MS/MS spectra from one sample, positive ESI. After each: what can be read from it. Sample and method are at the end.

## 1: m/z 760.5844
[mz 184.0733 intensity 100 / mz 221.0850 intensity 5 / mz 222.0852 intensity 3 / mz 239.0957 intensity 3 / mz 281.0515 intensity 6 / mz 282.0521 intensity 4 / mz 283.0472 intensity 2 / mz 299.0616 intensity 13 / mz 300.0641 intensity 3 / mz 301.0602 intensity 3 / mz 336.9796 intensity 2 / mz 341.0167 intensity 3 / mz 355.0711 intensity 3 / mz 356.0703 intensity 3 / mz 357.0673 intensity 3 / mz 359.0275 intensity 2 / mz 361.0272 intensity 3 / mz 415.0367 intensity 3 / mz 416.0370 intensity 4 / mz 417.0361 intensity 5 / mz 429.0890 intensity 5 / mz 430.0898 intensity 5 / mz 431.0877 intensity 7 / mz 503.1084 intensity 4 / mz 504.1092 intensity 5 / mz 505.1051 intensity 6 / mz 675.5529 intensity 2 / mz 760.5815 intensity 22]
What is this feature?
Likely formula C42H82NO8P ([M+H]+, ion C42H83NO8P+). Class: Glycerophospholipids. It comes off at 10.0 min. Energy setting: 23.
Assigned peaks: 760.5815: precursor; 184.0733: C5H15NO4P+

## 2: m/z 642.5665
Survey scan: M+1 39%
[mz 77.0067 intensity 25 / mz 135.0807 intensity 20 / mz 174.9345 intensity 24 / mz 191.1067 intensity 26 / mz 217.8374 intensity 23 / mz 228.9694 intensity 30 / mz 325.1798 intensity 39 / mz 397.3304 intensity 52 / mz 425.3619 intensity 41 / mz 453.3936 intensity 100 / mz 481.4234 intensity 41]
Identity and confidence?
Tentative composition C38H76NO6+. It comes off at 10.1 min. Energy setting: 23.
Assigned peaks: 453.3936: C28H53O4+; 425.3619: C26H49O4+; 397.3304: C24H45O4+; 191.1067: C12H15O2+; 135.0807: C9H11O+

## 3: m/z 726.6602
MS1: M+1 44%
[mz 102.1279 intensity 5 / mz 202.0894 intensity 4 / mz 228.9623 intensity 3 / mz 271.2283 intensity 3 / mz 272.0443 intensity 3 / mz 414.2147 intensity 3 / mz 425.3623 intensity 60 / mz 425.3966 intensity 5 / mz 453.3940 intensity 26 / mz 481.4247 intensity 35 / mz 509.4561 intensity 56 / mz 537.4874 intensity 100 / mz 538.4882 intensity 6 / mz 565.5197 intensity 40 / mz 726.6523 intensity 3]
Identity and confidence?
Composition C44H88NO6+; not identified further. Class: Glycerolipids. It comes off at 10.1 min. Energy setting: 23.
Assigned peaks: 726.6523: precursor; 565.5197: C36H69O4+; 537.4874: C34H65O4+; 509.4561: C32H61O4+; 481.4247: C30H57O4+; 453.3940: C28H53O4+; 425.3623: C26H49O4+

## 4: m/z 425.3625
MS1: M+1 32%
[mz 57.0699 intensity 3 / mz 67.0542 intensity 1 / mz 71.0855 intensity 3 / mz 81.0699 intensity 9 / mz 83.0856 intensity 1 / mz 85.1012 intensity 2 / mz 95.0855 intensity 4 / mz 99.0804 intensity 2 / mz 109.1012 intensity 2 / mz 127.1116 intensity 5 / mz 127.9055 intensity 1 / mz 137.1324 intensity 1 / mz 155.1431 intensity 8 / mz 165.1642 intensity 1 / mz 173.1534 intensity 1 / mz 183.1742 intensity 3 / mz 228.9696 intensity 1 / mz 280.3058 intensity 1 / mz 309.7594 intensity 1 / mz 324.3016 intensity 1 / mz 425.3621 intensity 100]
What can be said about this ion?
Composition C26H49O4+; not identified further. Possibly formed in the source. It comes off at 10.1 min. Energy setting: 23.
Assigned peaks: 425.3621: precursor; 183.1742: C12H23O+; 173.1534: C10H21O2+; 165.1642: C12H21+; 155.1431: C10H19O+; 137.1324: C10H17+; 127.1116: C8H15O+; 109.1012: C8H13+; 99.0804: C6H11O+; 95.0855: C7H11+; 85.1012: C6H13+; 83.0856: C6H11+; 81.0699: C6H9+; 71.0855: C5H11+; 67.0542: C5H7+; 57.0699: C4H9+

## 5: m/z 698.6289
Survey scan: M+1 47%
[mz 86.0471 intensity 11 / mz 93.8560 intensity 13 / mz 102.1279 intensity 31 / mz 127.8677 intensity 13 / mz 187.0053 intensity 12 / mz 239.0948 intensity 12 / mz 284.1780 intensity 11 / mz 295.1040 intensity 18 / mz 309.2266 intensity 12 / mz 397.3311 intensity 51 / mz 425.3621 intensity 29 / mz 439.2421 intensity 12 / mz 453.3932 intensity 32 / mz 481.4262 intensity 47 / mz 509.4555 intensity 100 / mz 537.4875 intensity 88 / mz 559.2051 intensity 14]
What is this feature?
Composition C42H84NO6+; not identified further. Class: Glycerolipids. It comes off at 10.1 min. Energy setting: 23.
Assigned peaks: 537.4875: C34H65O4+; 509.4555: C32H61O4+; 481.4262: C30H57O4+; 453.3932: C28H53O4+; 425.3621: C26H49O4+; 397.3311: C24H45O4+; 309.2266: C15H33O6+

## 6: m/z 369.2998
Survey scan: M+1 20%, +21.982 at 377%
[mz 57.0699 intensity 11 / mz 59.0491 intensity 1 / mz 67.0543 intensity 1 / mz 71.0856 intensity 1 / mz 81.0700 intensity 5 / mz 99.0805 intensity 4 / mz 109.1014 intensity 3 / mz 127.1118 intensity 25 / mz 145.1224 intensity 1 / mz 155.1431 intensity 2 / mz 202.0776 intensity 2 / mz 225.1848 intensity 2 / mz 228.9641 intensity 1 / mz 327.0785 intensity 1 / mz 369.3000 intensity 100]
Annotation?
Composition C22H41O4+; not identified further. Class: Fatty Acyls. It comes off at 10.1 min. Energy setting: 23.
Assigned peaks: 369.3000: precursor; 225.1848: C14H25O2+; 155.1431: C10H19O+; 145.1224: C8H17O2+; 127.1118: C8H15O+; 109.1014: C8H13+; 99.0805: C6H11O+; 81.0700: C6H9+; 71.0856: C5H11+; 67.0543: C5H7+; 57.0699: C4H9+

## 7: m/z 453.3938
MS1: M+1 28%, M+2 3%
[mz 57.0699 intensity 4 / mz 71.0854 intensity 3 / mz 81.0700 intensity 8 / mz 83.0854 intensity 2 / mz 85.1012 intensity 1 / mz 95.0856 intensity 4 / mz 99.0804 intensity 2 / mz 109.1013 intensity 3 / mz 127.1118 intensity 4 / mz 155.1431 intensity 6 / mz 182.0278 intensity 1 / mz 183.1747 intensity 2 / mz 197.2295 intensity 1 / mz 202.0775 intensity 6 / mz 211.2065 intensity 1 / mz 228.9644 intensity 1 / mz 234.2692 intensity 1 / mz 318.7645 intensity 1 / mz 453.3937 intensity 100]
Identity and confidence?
Composition C28H53O4+; not identified further. Possibly formed in the source. It comes off at 10.2 min. Energy setting: 23.
Assigned peaks: 453.3937: precursor; 211.2065: C14H27O+; 183.1747: C12H23O+; 155.1431: C10H19O+; 127.1118: C8H15O+; 109.1013: C8H13+; 99.0804: C6H11O+; 95.0856: C7H11+; 85.1012: C6H13+; 83.0854: C6H11+; 81.0700: C6H9+; 71.0854: C5H11+; 57.0699: C4H9+

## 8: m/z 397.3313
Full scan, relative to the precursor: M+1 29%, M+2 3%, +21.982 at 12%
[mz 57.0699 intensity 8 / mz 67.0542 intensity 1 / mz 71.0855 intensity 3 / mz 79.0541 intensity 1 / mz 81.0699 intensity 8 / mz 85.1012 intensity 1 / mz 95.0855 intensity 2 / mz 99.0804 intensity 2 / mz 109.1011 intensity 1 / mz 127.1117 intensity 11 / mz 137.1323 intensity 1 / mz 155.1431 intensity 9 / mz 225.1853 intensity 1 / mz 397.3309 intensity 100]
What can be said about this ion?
Composition C24H45O4+; not identified further. Class: Fatty Acyls. Possibly formed in the source. It comes off at 10.2 min. Energy setting: 23.
Assigned peaks: 397.3309: precursor; 225.1853: C14H25O2+; 155.1431: C10H19O+; 137.1323: C10H17+; 127.1117: C8H15O+; 109.1011: C8H13+; 99.0804: C6H11O+; 95.0855: C7H11+; 85.1012: C6H13+; 81.0699: C6H9+; 79.0541: C6H7+; 71.0855: C5H11+; 67.0542: C5H7+; 57.0699: C4H9+

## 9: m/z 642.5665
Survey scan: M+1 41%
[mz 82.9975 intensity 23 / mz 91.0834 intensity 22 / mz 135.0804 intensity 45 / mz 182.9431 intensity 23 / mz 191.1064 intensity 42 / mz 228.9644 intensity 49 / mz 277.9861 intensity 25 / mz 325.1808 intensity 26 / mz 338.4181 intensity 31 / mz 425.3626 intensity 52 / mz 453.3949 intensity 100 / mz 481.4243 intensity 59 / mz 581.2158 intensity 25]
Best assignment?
Tentative composition C38H76NO6+. It comes off at 10.3 min. Energy setting: 23.
Assigned peaks: 481.4243: C30H57O4+; 453.3949: C28H53O4+; 425.3626: C26H49O4+; 191.1064: C12H15O2+; 135.0804: C9H11O+; 82.9975: H3O5+

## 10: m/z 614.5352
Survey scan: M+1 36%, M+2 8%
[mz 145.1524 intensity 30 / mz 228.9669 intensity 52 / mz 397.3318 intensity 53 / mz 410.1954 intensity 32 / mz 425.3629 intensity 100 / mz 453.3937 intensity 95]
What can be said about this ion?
Tentative composition C36H72NO6+. It comes off at 10.3 min. Energy setting: 23.
Assigned peaks: 453.3937: C28H53O4+; 425.3629: C26H49O4+; 397.3318: C24H45O4+

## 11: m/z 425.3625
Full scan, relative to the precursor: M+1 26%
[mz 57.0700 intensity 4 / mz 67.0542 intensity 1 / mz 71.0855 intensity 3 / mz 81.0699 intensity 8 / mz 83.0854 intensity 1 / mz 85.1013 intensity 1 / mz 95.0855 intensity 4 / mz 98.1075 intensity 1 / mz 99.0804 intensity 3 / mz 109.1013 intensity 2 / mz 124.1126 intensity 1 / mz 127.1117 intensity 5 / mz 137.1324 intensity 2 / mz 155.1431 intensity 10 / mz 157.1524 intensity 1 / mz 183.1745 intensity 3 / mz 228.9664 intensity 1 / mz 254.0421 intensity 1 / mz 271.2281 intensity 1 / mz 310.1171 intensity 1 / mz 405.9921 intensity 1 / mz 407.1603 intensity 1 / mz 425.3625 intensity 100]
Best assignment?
Composition C26H49O4+; not identified further. Possibly formed in the source. It comes off at 10.3 min. Energy setting: 23.
Assigned peaks: 425.3625: precursor; 183.1745: C12H23O+; 155.1431: C10H19O+; 137.1324: C10H17+; 127.1117: C8H15O+; 109.1013: C8H13+; 99.0804: C6H11O+; 95.0855: C7H11+; 85.1013: C6H13+; 83.0854: C6H11+; 81.0699: C6H9+; 71.0855: C5H11+; 67.0542: C5H7+; 57.0700: C4H9+

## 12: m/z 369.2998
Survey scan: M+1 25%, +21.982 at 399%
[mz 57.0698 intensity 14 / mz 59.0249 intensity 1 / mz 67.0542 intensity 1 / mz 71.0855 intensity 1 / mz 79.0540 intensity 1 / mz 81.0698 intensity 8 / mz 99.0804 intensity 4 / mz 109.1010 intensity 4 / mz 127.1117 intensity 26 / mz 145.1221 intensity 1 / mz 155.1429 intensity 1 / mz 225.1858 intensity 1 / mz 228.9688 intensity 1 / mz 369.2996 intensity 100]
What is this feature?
Composition C22H41O4+; not identified further. Class: Fatty Acyls. Possibly formed in the source. It comes off at 10.3 min. Energy setting: 23.
Assigned peaks: 369.2996: precursor; 155.1429: C10H19O+; 127.1117: C8H15O+; 109.1010: C8H13+; 99.0804: C6H11O+; 81.0698: C6H9+; 71.0855: C5H11+; 67.0542: C5H7+; 57.0698: C4H9+

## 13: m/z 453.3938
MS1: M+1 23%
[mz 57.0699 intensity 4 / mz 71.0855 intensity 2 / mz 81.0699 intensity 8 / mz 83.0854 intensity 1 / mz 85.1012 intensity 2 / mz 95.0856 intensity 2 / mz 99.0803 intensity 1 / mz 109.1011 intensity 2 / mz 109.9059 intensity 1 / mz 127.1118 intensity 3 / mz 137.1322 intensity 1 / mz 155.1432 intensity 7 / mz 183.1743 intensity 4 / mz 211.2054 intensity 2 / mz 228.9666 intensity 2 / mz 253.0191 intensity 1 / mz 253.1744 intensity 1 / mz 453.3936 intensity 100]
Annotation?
Composition C28H53O4+; not identified further. Possibly formed in the source. It comes off at 10.3 min. Energy setting: 23.
Assigned peaks: 453.3936: precursor; 211.2054: C14H27O+; 183.1743: C12H23O+; 155.1432: C10H19O+; 137.1322: C10H17+; 127.1118: C8H15O+; 109.1011: C8H13+; 99.0803: C6H11O+; 95.0856: C7H11+; 85.1012: C6H13+; 83.0854: C6H11+; 81.0699: C6H9+; 71.0855: C5H11+; 57.0699: C4H9+

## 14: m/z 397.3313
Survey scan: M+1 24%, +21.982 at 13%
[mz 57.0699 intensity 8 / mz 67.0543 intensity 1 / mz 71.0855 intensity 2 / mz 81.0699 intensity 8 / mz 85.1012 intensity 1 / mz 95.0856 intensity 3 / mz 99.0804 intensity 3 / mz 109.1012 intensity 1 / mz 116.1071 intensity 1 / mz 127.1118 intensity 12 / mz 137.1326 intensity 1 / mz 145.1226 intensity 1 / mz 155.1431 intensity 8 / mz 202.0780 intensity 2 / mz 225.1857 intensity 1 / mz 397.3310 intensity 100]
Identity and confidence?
Composition C24H45O4+; not identified further. Class: Fatty Acyls. Possibly formed in the source. It comes off at 10.4 min. Energy setting: 23.
Assigned peaks: 397.3310: precursor; 225.1857: C14H25O2+; 155.1431: C10H19O+; 145.1226: C8H17O2+; 137.1326: C10H17+; 127.1118: C8H15O+; 109.1012: C8H13+; 99.0804: C6H11O+; 95.0856: C7H11+; 85.1012: C6H13+; 81.0699: C6H9+; 71.0855: C5H11+; 67.0543: C5H7+; 57.0699: C4H9+

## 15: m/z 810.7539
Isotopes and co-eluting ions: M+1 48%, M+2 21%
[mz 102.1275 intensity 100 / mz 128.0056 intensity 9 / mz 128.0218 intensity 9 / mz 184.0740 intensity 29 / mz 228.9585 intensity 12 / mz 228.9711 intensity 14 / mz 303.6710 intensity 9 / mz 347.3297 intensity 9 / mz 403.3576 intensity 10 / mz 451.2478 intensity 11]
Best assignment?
Composition C50H100NO6+; not identified further. It comes off at 10.4 min. Energy setting: 23.
Assigned peaks: 403.3576: C27H47O2+; 347.3297: C24H43O+; 102.1275: C6H16N+

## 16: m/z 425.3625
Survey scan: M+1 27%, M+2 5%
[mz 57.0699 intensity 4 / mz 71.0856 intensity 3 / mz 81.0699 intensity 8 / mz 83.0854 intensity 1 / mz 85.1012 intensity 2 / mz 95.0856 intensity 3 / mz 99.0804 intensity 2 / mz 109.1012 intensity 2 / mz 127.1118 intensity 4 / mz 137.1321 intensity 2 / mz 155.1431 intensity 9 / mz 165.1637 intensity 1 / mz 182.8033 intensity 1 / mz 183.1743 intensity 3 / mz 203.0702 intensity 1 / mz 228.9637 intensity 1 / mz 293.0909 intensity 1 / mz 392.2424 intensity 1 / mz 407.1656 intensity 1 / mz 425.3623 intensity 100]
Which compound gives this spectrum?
Composition C26H49O4+; not identified further. Possibly formed in the source. It comes off at 10.5 min. Energy setting: 23.
Assigned peaks: 425.3623: precursor; 183.1743: C12H23O+; 165.1637: C12H21+; 155.1431: C10H19O+; 137.1321: C10H17+; 127.1118: C8H15O+; 109.1012: C8H13+; 99.0804: C6H11O+; 95.0856: C7H11+; 85.1012: C6H13+; 83.0854: C6H11+; 81.0699: C6H9+; 71.0856: C5H11+; 57.0699: C4H9+

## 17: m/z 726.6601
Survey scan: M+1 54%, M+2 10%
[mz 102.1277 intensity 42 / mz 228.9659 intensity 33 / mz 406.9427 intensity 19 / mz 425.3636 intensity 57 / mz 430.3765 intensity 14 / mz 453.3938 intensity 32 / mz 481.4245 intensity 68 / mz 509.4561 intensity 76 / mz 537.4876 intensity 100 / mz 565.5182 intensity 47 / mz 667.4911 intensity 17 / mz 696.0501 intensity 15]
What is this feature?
Composition C44H88NO6+; not identified further. Class: Glycerolipids. It comes off at 10.5 min. Energy setting: 23.
Assigned peaks: 565.5182: C36H69O4+; 537.4876: C34H65O4+; 509.4561: C32H61O4+; 481.4245: C30H57O4+; 453.3938: C28H53O4+; 425.3636: C26H49O4+

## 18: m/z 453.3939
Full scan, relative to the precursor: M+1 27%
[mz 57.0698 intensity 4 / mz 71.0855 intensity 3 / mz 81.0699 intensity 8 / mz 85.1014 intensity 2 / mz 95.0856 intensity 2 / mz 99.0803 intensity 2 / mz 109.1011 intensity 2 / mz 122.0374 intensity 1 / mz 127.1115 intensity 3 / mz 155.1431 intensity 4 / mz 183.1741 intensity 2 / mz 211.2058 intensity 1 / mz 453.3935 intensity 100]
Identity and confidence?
Composition C28H53O4+; not identified further. It comes off at 10.5 min. Energy setting: 23.
Assigned peaks: 453.3935: precursor; 211.2058: C14H27O+; 183.1741: C12H23O+; 155.1431: C10H19O+; 127.1115: C8H15O+; 109.1011: C8H13+; 99.0803: C6H11O+; 95.0856: C7H11+; 85.1014: C6H13+; 81.0699: C6H9+; 71.0855: C5H11+; 57.0698: C4H9+

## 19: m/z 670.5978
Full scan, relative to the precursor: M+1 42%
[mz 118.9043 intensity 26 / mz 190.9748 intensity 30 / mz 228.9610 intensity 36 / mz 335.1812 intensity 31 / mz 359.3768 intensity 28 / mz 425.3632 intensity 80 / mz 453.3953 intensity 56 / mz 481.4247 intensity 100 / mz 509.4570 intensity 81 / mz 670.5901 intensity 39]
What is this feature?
Likely formula C40H76O6 ([M+NH4]+, ion C40H80NO6+). Class: Glycerolipids. It comes off at 10.5 min. Energy setting: 23.
Assigned peaks: 670.5901: precursor; 509.4570: C32H61O4+; 481.4247: C30H57O4+; 425.3632: C26H49O4+

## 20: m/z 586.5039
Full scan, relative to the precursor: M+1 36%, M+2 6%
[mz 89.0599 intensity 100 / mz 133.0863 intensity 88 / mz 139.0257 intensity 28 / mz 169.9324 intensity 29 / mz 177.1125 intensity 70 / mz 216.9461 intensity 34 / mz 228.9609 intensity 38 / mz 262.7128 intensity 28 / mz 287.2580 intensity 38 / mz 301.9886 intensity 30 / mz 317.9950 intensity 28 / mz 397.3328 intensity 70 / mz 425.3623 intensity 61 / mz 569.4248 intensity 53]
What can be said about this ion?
Composition C34H68NO6+; not identified further. Class: Glycerolipids. It comes off at 10.5 min. Energy setting: 23.
Assigned peaks: 425.3623: C26H49O4+; 287.2580: C17H35O3+

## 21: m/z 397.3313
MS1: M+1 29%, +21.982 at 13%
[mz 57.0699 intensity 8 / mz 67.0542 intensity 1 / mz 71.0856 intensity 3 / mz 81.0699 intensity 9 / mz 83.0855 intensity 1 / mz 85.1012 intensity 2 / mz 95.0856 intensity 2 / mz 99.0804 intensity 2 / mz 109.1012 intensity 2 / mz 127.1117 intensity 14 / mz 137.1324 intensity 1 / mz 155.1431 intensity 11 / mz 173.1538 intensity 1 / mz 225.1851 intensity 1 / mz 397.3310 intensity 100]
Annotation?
Composition C24H45O4+; not identified further. Class: Fatty Acyls. Possibly formed in the source. It comes off at 10.6 min. Energy setting: 23.
Assigned peaks: 397.3310: precursor; 225.1851: C14H25O2+; 173.1538: C10H21O2+; 155.1431: C10H19O+; 137.1324: C10H17+; 127.1117: C8H15O+; 109.1012: C8H13+; 99.0804: C6H11O+; 95.0856: C7H11+; 85.1012: C6H13+; 83.0855: C6H11+; 81.0699: C6H9+; 71.0856: C5H11+; 67.0542: C5H7+; 57.0699: C4H9+

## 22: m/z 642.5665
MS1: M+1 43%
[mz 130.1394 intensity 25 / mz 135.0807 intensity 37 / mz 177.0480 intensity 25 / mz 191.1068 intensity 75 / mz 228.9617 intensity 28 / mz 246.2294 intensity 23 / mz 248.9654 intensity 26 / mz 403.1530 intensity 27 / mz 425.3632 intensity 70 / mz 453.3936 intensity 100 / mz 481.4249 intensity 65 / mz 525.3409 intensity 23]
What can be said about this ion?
Tentative composition C38H76NO6+. It comes off at 10.6 min. Energy setting: 23.
Assigned peaks: 481.4249: C30H57O4+; 453.3936: C28H53O4+; 425.3632: C26H49O4+; 191.1068: C12H15O2+; 135.0807: C9H11O+

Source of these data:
Organism: Homo sapiens
Mass spectrometer: Thermo Orbitrap Exploris 240
Strain: HFF-hTERT fibroblasts
Treatment: HCMV infection (TB40/E-GFP)
Time: 48 hours post infection
Material: cultured fibroblast cells
Run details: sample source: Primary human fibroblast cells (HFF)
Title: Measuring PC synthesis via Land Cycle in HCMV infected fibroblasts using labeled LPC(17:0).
